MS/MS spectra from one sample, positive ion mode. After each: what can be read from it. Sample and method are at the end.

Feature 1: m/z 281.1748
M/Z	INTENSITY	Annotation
89.0598	999
91.0543	93	C7H7+ (loss of C9H18O4)
93.0699	87	C7H9+ (loss of C9H16O4)
105.0699	146	C8H9+ (loss of C8H16O4)
107.0492	494	C7H7O+ (loss of C9H18O3)
107.0855	83	C8H11+ (loss of C8H14O4)
109.1012	82	C8H13+ (loss of C8H12O4)
119.0492	78	C8H7O+ (loss of C8H18O3)
119.0856	153	C9H11+ (loss of C7H14O4)
121.0648	131	C8H9O+ (loss of C8H16O3)
133.0649	760	C9H9O+ (loss of C7H16O3)
133.0859	457
133.1007	71	C10H13+ (loss of C6H12O4)
147.0805	196	C10H11O+ (loss of C6H14O3)
147.1169	147	C11H15+ (loss of C5H10O4)
149.0962	598	C10H13O+ (loss of C6H12O3)
175.1118	614	C12H15O+ (loss of C4H10O3)
219.1378	197	C14H19O2+ (loss of C2H6O2)
221.1532	92	C14H21O2+ (loss of C2H4O2)
223.1327	109	C13H19O3+ (loss of C3H6O)
263.1647	326	C16H23O3+ (loss of H2O)
281.1751	413	precursor
Result: Composition C16H25O4+; not identified further. (p = 0.99). Retention time: 528 s.

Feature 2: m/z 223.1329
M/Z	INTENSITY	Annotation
89.0598	20
95.0492	23
107.0492	154	C7H7O+ (loss of C6H12O2)
135.0805	999	C9H11O+ (loss of C4H8O2)
149.0235	29
161.0962	24
223.1332	141	precursor
Result: Composition C13H19O3+; not identified further. May be an in-source fragment. (p = 1.00). Retention time: 520 s.

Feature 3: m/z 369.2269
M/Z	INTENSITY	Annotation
87.0442	66	C4H7O2+
89.0598	898	C4H9O2+
91.0543	66	C7H7+
105.0699	128	C8H9+
107.0492	74	C7H7O+
119.0492	55	C8H7O+
119.0856	95	C9H11+
121.0648	94	C8H9O+
133.0649	999	C9H9O+
133.0858	409	C6H13O3+
145.1012	33
147.0805	210	C10H11O+
147.1169	105	C11H15+
149.0962	104	C10H13O+
159.0806	71	C11H11O+
160.0884	29
173.0963	37
175.1118	833	C12H15O+ (loss of C8H18O5)
201.1274	73	C14H17O+ (loss of C6H16O5)
219.1381	377	C14H19O2+ (loss of C6H14O4)
263.1645	39
369.2272	51	precursor
Result: Composition C20H33O6+; not identified further. (p = 0.95). Retention time: 535 s.

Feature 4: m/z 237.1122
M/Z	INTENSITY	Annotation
95.0492	28
95.0855	20
103.0390	78	C4H7O3+ (loss of C9H10O)
105.0333	22
107.0492	173	C7H7O+ (loss of C6H10O3)
107.0855	26
109.1012	21
127.1117	22
133.1013	25
135.0805	999	C9H11O+ (loss of C4H6O3)
145.1012	22
149.0421	33
149.0961	28
151.1117	32
163.0578	58
177.0734	106
177.1272	24
186.1404	22
190.0810	25
191.0891	71
219.1738	25
237.1112	54	precursor
Result: C13H17O4+; most likely C13H16O4 as [M+H]+. No structure assigned. (p = 0.95). Retention time: 531 s.
Structure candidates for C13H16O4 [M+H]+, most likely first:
  Dihydrogalangal acetate, CCC(OC(C)=O)c1ccc(OC(C)=O)cc1, p=0.16
  other, p=0.84

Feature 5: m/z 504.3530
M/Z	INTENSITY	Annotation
87.0441	198	C4H7O2+
89.0597	999	C4H9O2+
105.0698	56	C8H9+
119.0854	46	C9H11+
121.0647	140	C8H9O+
131.0702	129	C6H11O3+
133.0648	479	C9H9O+
133.0857	663	C6H13O3+
135.0803	50	C9H11O+
147.0803	179	C10H11O+
149.0960	58	C10H13O+
161.0960	303	C11H13O+
175.1115	548	C12H15O+
177.1122	161	C8H17O4+
201.1272	78	C14H17O+
205.1222	101	C13H17O2+
219.1379	428	C14H19O2+
263.1640	86	C16H23O3+
385.2218	80
399.2376	183
413.2532	508
469.3158	86	C26H45O7+ (loss of H2O + NH3)
Result: C26H50NO8+; most likely C26H46O8 as [M+NH4]+. No structure assigned. (p = 0.98). Retention time: 536 s.

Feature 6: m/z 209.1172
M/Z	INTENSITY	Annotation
79.0544	44	C6H7+ (loss of C6H10O3)
81.0700	48	C6H9+ (loss of C6H8O3)
91.0542	63	C7H7+ (loss of C5H10O3)
93.0699	148	C7H9+ (loss of C5H8O3)
95.0855	96	C7H11+ (loss of C5H6O3)
107.0855	96	C8H11+ (loss of C4H6O3)
111.0441	113	C6H7O2+ (loss of C6H10O)
121.0648	999	C8H9O+ (loss of C4H8O2)
121.1011	54	C9H13+ (loss of C3H4O3)
131.0856	54	C10H11+ (loss of C2H6O3)
133.1012	123	C10H13+ (loss of C2H4O3)
135.0805	131	C9H11O+ (loss of C3H6O2)
135.1168	89	C10H15+ (loss of C2H2O3)
145.1013	61	C11H13+ (loss of CH2O2 + H2O)
149.0962	62	C10H13O+ (loss of C2H4O2)
149.1325	45
151.1118	50	C10H15O+ (loss of C2H2O2)
153.0910	717	C9H13O2+ (loss of C3H4O)
163.1117	74	C11H15O+ (loss of CH2O2)
173.1325	50
191.1429	84
209.1183	52	precursor
Result: Composition C12H17O3+; not identified further. (p = 1.00). Retention time: 522 s.

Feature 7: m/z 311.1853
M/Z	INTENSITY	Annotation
83.0493	20
95.0855	29
97.0648	26
99.0805	39
107.0855	21
111.0441	26
121.1012	51	C9H13+ (loss of C8H14O5)
139.1118	106	C9H15O+ (loss of C8H12O4)
167.1068	492	C10H15O2+ (loss of C7H12O3)
181.0496	36
185.1173	57	C10H17O3+ (loss of C7H10O2)
191.1067	28
209.1172	251	C12H17O3+ (loss of C5H10O2)
237.1123	160	C13H17O4+ (loss of C4H10O)
255.1227	26
265.1799	999	C16H25O3+ (loss of CH2O2)
293.1749	916	C17H25O4+ (loss of H2O)
311.1852	179	precursor
Result: C17H27O5+; most likely C17H26O5 as [M+H]+. No structure assigned. (p = 0.85). Retention time: 516 s.

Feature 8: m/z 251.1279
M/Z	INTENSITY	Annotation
95.0856	61	C7H11+ (loss of C7H8O4)
103.0390	287	C4H7O3+ (loss of C10H12O)
105.0700	47	C8H9+ (loss of C6H10O4)
107.0492	953	C7H7O+ (loss of C7H12O3)
109.1012	56	C8H13+ (loss of C6H6O4)
119.0855	60	C9H11+ (loss of C5H8O4)
121.0648	109	C8H9O+ (loss of C6H10O3)
133.0648	109	C9H9O+ (loss of C5H10O3)
137.0962	72	C9H13O+ (loss of C5H6O3)
149.0962	999	C10H13O+ (loss of C4H6O3)
155.1067	85	C9H15O2+ (loss of C5H4O2)
159.1170	45	C12H15+ (loss of C2H4O4)
161.0962	105	C11H13O+ (loss of C3H6O3)
173.1323	46	C13H17+ (loss of CH2O4)
175.1119	45	C12H15O+ (loss of C2H4O3)
175.1481	45
177.0911	46	C11H13O2+ (loss of C3H6O2)
191.1432	89
205.1224	77	C13H17O2+ (loss of CH2O2)
233.1542	79
233.1907	103
251.1272	107	precursor
Result: Composition C14H19O4+; not identified further. (p = 0.99). Retention time: 530 s.

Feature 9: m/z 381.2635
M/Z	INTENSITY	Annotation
87.0442	126	C4H7O2+
89.0598	999
105.0699	84	C8H9+
107.0491	95	C7H7O+
119.0856	96	C9H11+
121.0648	139	C8H9O+
133.0649	498	C9H9O+
133.0859	316
135.0805	110	C9H11O+
147.0805	231	C10H11O+
147.1167	74	C11H15+
149.0963	186	C10H13O+
161.0962	390	C11H13O+
175.1118	557	C12H15O+
177.1121	104
201.1273	71	C14H17O+ (loss of C8H20O4)
205.1223	77	C13H17O2+ (loss of C9H20O3)
219.1381	290	C14H19O2+ (loss of C8H18O3)
231.1743	124	C16H23O+ (loss of C6H14O4)
275.2007	129	C18H27O2+ (loss of C4H10O3)
311.1855	106	C17H27O5+ (loss of C5H10)
325.2011	390	C18H29O5+ (loss of C4H8)
Result: Composition C22H37O5+; not identified further. (p = 0.99). Retention time: 533 s.

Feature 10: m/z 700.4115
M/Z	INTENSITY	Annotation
81.0701	37
87.0442	37
89.0598	164	C4H9O2+
99.0442	999	C5H7O2+
99.0805	50	C6H11O+
133.0860	120	C6H13O3+
143.0705	33
143.1068	32
177.1123	21
187.1326	25
357.1913	43	C18H29O7+
Result: C32H62NO15+; most likely C32H58O15 as [M+NH4]+. No structure assigned. (p = 0.99). Retention time: 516 s.

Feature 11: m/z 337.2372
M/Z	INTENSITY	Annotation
89.0598	761
105.0699	76	C8H9+
107.0491	199	C7H7O+
119.0856	71	C9H11+
121.0648	130	C8H9O+
133.0649	331	C9H9O+
133.0860	605
135.0805	84	C9H11O+
147.0806	128	C10H11O+ (loss of C10H22O3)
147.1171	65	C11H15+ (loss of C9H18O4)
149.0962	379	C10H13O+ (loss of C10H20O3)
161.0962	435	C11H13O+ (loss of C9H20O3)
175.1119	353	C12H15O+ (loss of C8H18O3)
179.1065	62	C11H15O2+ (loss of C9H18O2)
205.1227	99	C13H17O2+ (loss of C7H16O2)
219.1382	136	C14H19O2+ (loss of C6H14O2)
231.1745	96	C16H23O+ (loss of C4H10O3)
253.1436	64	C14H21O4+ (loss of C6H12)
267.1590	65	C15H23O4+ (loss of C5H10)
275.2007	122	C18H27O2+ (loss of C2H6O2)
281.1749	999	C16H25O4+ (loss of C4H8)
319.1909	53
Result: Composition C20H33O4+; not identified further. (p = 1.00). Retention time: 527 s.

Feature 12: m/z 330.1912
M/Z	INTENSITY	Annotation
87.0442	86	C4H7O2+
107.0856	60	C8H11+
117.0547	999	C5H9O3+
135.0805	375	C9H11O+ (loss of C7H17NO5)
147.0805	30
149.0963	58	C10H13O+ (loss of C6H15NO5)
161.0809	22
167.1068	31
179.1068	187	C11H15O2+ (loss of C5H13NO4)
235.1332	27
267.1957	24
313.1654	41	C16H25O6+ (loss of NH3)
Result: C16H28NO6+; most likely C16H24O6 as [M+NH4]+. No structure assigned. (p = 0.96). Retention time: 529 s.

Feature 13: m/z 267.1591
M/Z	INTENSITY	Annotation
81.0701	46	C6H9+ (loss of C9H14O4)
89.0598	749
95.0855	47	C7H11+ (loss of C8H12O4)
105.0699	74	C8H9+ (loss of C7H14O4)
107.0491	132	C7H7O+ (loss of C8H16O3)
107.0855	49	C8H11+ (loss of C7H12O4)
109.0649	72	C7H9O+ (loss of C8H14O3)
109.1012	49	C8H13+ (loss of C7H10O4)
119.0855	52	C9H11+ (loss of C6H12O4)
121.1012	54	C9H13+ (loss of C6H10O4)
123.0804	56	C8H11O+ (loss of C7H12O3)
133.0650	111	C9H9O+ (loss of C6H14O3)
133.0860	488
133.1008	89	C10H13+ (loss of C5H10O4)
135.0804	999	C9H11O+ (loss of C6H12O3)
161.0962	248	C11H13O+ (loss of C4H10O3)
169.0861	75	C9H13O3+ (loss of C6H10O)
189.1275	46	C13H17O+ (loss of C2H6O3)
235.1330	49	C14H19O3+ (loss of CH4O)
249.1485	66	C15H21O3+ (loss of H2O)
249.1850	49
267.1592	339	precursor
Result: Composition C15H23O4+; not identified further. (p = 1.00). Retention time: 527 s.

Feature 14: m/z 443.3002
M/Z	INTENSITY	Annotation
87.0442	125	C4H7O2+
89.0598	999
105.0700	76	C8H9+
119.0857	72	C9H11+
121.0649	177	C8H9O+
133.0650	565	C9H9O+
133.0860	702
135.0805	103	C9H11O+
147.0805	202	C10H11O+
147.1169	64	C11H15+
149.0963	101	C10H13O+
159.0808	53	C11H11O+
161.0963	298	C11H13O+
175.1119	613	C12H15O+
177.1122	74
193.1223	52	C12H17O2+
201.1273	72	C14H17O+
205.1227	86	C13H17O2+
219.1382	416	C14H19O2+
263.1645	107
355.2121	217	C19H31O6+ (loss of C5H12O)
369.2277	401	C20H33O6+ (loss of C4H10O)
Result: C24H43O7+; most likely C24H42O7 as [M+H]+. No structure assigned. (p = 0.99). Retention time: 537 s.

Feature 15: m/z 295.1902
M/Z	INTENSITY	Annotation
83.0857	302	C6H11+
97.1012	223	C7H13+ (loss of C10H14O4)
101.0234	463	C4H5O3+ (loss of C13H22O)
103.0390	169	C4H7O3+ (loss of C13H20O)
119.0856	161	C9H11+ (loss of C8H16O4)
123.0441	234	C7H7O2+ (loss of C10H20O2)
133.1012	348	C10H13+ (loss of C7H14O4)
137.0598	474	C8H9O2+ (loss of C9H18O2)
147.1169	148	C11H15+ (loss of C6H12O4)
151.1118	164	C10H15O+ (loss of C7H12O3)
153.0547	217	C8H9O3+ (loss of C9H18O)
165.0548	468	C9H9O3+ (loss of C8H18O)
175.1119	327	C12H15O+ (loss of C5H12O3)
179.1067	468	C11H15O2+ (loss of C6H12O2)
183.0653	384	C9H11O4+ (loss of C8H16)
193.1224	999	C12H17O2+ (loss of C5H10O2)
197.1173	152	C11H17O3+ (loss of C6H10O)
211.1330	223	C12H19O3+ (loss of C5H8O)
221.1174	657	C13H17O3+ (loss of C4H10O)
239.1280	483	C13H19O4+ (loss of C4H8)
249.1851	235	C16H25O2+ (loss of CH2O2)
267.1957	770	C16H27O3+ (loss of CO)
Result: Composition C17H27O4+; not identified further. (p = 0.99). Retention time: 537 s.

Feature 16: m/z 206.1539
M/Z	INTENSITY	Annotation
83.0857	17
93.0700	20
95.0856	18
97.0649	23
100.0757	260	C5H10NO+ (loss of C8H10)
105.0699	33	C8H9+ (loss of C5H11NO)
107.0856	25
111.1169	21
114.0914	20
119.0492	53	C8H7O+ (loss of C5H13N)
122.0600	22
133.0291	17
133.0648	795	C9H9O+ (loss of C4H11N)
135.1168	58	C10H15+ (loss of C3H5NO)
153.1276	41	C10H17O+ (loss of C3H3N)
170.1541	23
206.1539	999	precursor
Result: Composition C13H20NO+; not identified further. (p = 1.00). Retention time: 519 s.

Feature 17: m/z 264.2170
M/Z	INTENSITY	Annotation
75.0443	79	C3H7O2+ (loss of C10H23NO2)
87.0806	26
97.0649	213	C6H9O+ (loss of C7H21NO3)
97.1013	43	C7H13+ (loss of C6H17NO4)
115.0755	999	C6H11O2+ (loss of C7H19NO2)
115.1118	401	C7H15O+ (loss of C6H15NO3)
117.0912	62	C6H13O2+ (loss of C7H17NO2)
133.0860	70	C6H13O3+ (loss of C7H17NO)
173.1537	196	C10H21O2+ (loss of C3H9NO2)
187.1114	26
228.2324	81
229.1230	30
247.1347	37
247.1907	240	C13H27O4+ (loss of NH3)
Result: C13H30NO4+; most likely C13H26O4 as [M+NH4]+. No structure assigned. (p = 0.98). Retention time: 524 s.

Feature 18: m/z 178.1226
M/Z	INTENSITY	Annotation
94.0651	315	C6H8N+ (loss of C5H8O)
95.0491	22
122.0600	896	C7H8NO+ (loss of C4H8)
150.1278	29
178.1226	999	precursor
Result: C11H16NO+; most likely C11H15NO as [M+H]+. No structure assigned. Class: Benzene and substituted derivatives. (p = 0.99). Retention time: 524 s.

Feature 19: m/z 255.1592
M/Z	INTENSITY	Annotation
93.0700	31
95.0856	64	C7H11+ (loss of C7H12O4)
107.0855	36
109.1012	183	C8H13+ (loss of C6H10O4)
111.0805	39
125.0962	52	C8H13O+ (loss of C6H10O3)
132.0833	34
135.0805	46	C9H11O+ (loss of C5H12O3)
135.1169	29
137.0962	79	C9H13O+ (loss of C5H10O3)
139.0754	156	C8H11O2+ (loss of C6H12O2)
149.1327	127	C11H17+ (loss of C3H6O4)
151.1483	123	C11H19+ (loss of C3H4O4)
153.0912	33
164.1095	48
167.1432	90	C11H19O+ (loss of C3H4O3)
175.1484	29
191.1432	49	C13H19O+ (loss of CH2O2 + H2O)
193.1589	38
195.1381	999	C12H19O2+ (loss of C2H4O2)
237.1485	29
255.1594	109	precursor
Result: Composition C14H23O4+; not identified further. (p = 0.99). Retention time: 515 s.

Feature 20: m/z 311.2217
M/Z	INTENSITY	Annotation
89.0598	92
105.0699	21
107.0492	276	C7H7O+
119.0492	32
121.0648	289	C8H9O+ (loss of C10H22O3)
133.0648	157	C9H9O+ (loss of C9H22O3)
135.0804	621	C9H11O+ (loss of C9H20O3)
147.0804	33
149.0962	447	C10H13O+ (loss of C8H18O3)
161.0961	77	C11H13O+ (loss of C7H18O3)
175.1118	142
209.1172	270	C12H17O3+ (loss of C6H14O)
223.1329	706	C13H19O3+ (loss of C5H12O)
237.1145	53
237.1486	999	C14H21O3+ (loss of C4H10O)
265.1798	55	C16H25O3+ (loss of C2H6O)
293.1747	47
Result: C18H31O4+; most likely C18H30O4 as [M+H]+. No structure assigned. (p = 0.97). Retention time: 521 s.

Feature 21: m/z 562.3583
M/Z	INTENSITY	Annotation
87.0442	535	C4H7O2+
89.0598	242	C4H9O2+
93.0700	56	C7H9+
103.0390	999	C4H7O3+
111.1169	128	C8H15+
121.0649	306	C8H9O+
129.1275	120	C8H17O+
131.0704	305	C6H11O3+
133.0649	110	C9H9O+
133.0860	157	C6H13O3+
135.0805	98	C9H11O+
147.0654	110	C6H11O4+
147.0806	80	C10H11O+
161.0964	130	C11H13O+
165.0912	163	C10H13O2+
175.0966	147	C8H15O4+
175.1120	195	C12H15O+
205.1223	62	C13H17O2+
231.1748	106	C16H23O+
275.2010	160	C18H27O2+
457.2432	56
562.3655	107	precursor
Result: C28H52NO10+; most likely C28H48O10 as [M+NH4]+. No structure assigned. (p = 0.94). Retention time: 535 s.

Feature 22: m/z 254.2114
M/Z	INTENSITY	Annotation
81.0701	226	C6H9+ (loss of C9H19NO2)
83.0857	141	C6H11+ (loss of C9H17NO2)
93.0699	126	C7H9+ (loss of C8H19NO2)
95.0856	366	C7H11+ (loss of C8H17NO2)
97.1013	126	C7H13+ (loss of C8H15NO2)
107.0856	122	C8H11+ (loss of C7H17NO2)
109.1013	278	C8H13+ (loss of C7H15NO2)
121.1013	234	C9H13+ (loss of C6H15NO2)
123.1170	79	C9H15+ (loss of C6H13NO2)
124.1123	82	C8H14N+ (loss of C7H14O2)
135.1169	204	C10H15+ (loss of C5H13NO2)
138.1278	147	C9H16N+ (loss of C6H12O2)
152.1435	180	C10H18N+ (loss of C5H10O2)
166.1591	105	C11H20N+ (loss of C4H8O2)
191.1795	174	C14H23+ (loss of CH5NO2)
208.2062	483	C14H26N+ (loss of CH2O2)
209.1900	96	C14H25O+ (loss of CH3NO)
218.1625	79
226.2167	97	C14H28NO+ (loss of CO)
236.1723	86
236.2010	127	C15H26NO+ (loss of H2O)
254.2122	999	precursor
Result: Composition C15H28NO2+; not identified further. (p = 0.99). Retention time: 534 s.

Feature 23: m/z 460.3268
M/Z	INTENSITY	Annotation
87.0441	129	C4H7O2+
89.0597	999
105.0698	50	C8H9+
121.0648	174	C8H9O+
133.0649	470	C9H9O+
133.0858	757
135.0803	96	C9H11O+
147.0804	169	C10H11O+
149.0961	93	C10H13O+
161.0961	324	C11H13O+
175.1117	615	C12H15O+
177.1120	83
201.1272	69	C14H17O+
205.1223	97	C13H17O2+
219.1380	419	C14H19O2+
255.1589	51	C14H23O4+
263.1641	106
281.1746	47
341.1959	150
355.2115	425
369.2272	985
425.2897	125	C24H41O6+ (loss of H2O + NH3)
Result: C24H46NO7+; most likely C24H42O7 as [M+NH4]+. No structure assigned. (p = 0.99). Retention time: 534 s.

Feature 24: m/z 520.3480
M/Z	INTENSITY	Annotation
87.0442	999	C4H7O2+
89.0598	202	C4H9O2+
121.0648	85	C8H9O+
131.0703	119	C6H11O3+
133.0648	247	C9H9O+
133.0859	152	C6H13O3+
147.0804	107	C10H11O+
161.0962	160	C11H13O+
171.0805	61	C12H11O+
173.0962	56	C12H13O+
175.1117	314	C12H15O+
185.0961	72	C13H13O+
189.1274	80	C13H17O+
199.1118	96	C14H15O+
217.1226	69	C14H17O2+
219.1385	200	C14H19O2+
261.1487	66	C16H21O3+
305.1748	70
379.2118	73
393.2275	115
397.2224	58
411.2382	61
Result: C26H50NO9+; most likely C26H46O9 as [M+NH4]+. No structure assigned. (p = 0.93). Retention time: 518 s.

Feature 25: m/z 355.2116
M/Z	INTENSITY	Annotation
87.0442	91	C4H7O2+
89.0598	999	C4H9O2+
91.0543	64	C7H7+
105.0700	182	C8H9+
107.0492	81	C7H7O+
119.0856	58	C9H11+
121.0649	179	C8H9O+
121.1013	40	C9H13+
131.0858	70	C10H11+
133.0650	360	C9H9O+
133.0860	465	C6H13O3+
133.1013	220	C10H13+
135.0805	476	C9H11O+
146.0728	49
159.0808	51	C11H11O+ (loss of C8H20O5)
161.0963	973	C11H13O+ (loss of C8H18O5)
163.1118	49	C11H15O+ (loss of C8H16O5)
173.1328	52	C13H17+ (loss of C6H14O6)
187.1118	64	C13H15O+ (loss of C6H16O5)
205.1225	214	C13H17O2+ (loss of C6H14O4)
207.1379	42	C13H19O2+ (loss of C6H12O4)
355.2138	113	precursor
Result: Composition C19H31O6+; not identified further. (p = 0.93) Possibly an in-source product of scan 23. Retention time: 535 s.

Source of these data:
Source given for the study: environmental samples
Mass spectrometer: Q Exactive
Preparation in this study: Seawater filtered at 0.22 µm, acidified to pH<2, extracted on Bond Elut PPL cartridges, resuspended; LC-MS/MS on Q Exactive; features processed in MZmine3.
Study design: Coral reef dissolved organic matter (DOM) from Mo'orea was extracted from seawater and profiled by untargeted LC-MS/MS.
Material: seawater DOM (PPL extract)
Method: Q Exactive LC-MS/MS, PPL extract
Setting: coral reef, Mo'orea
Data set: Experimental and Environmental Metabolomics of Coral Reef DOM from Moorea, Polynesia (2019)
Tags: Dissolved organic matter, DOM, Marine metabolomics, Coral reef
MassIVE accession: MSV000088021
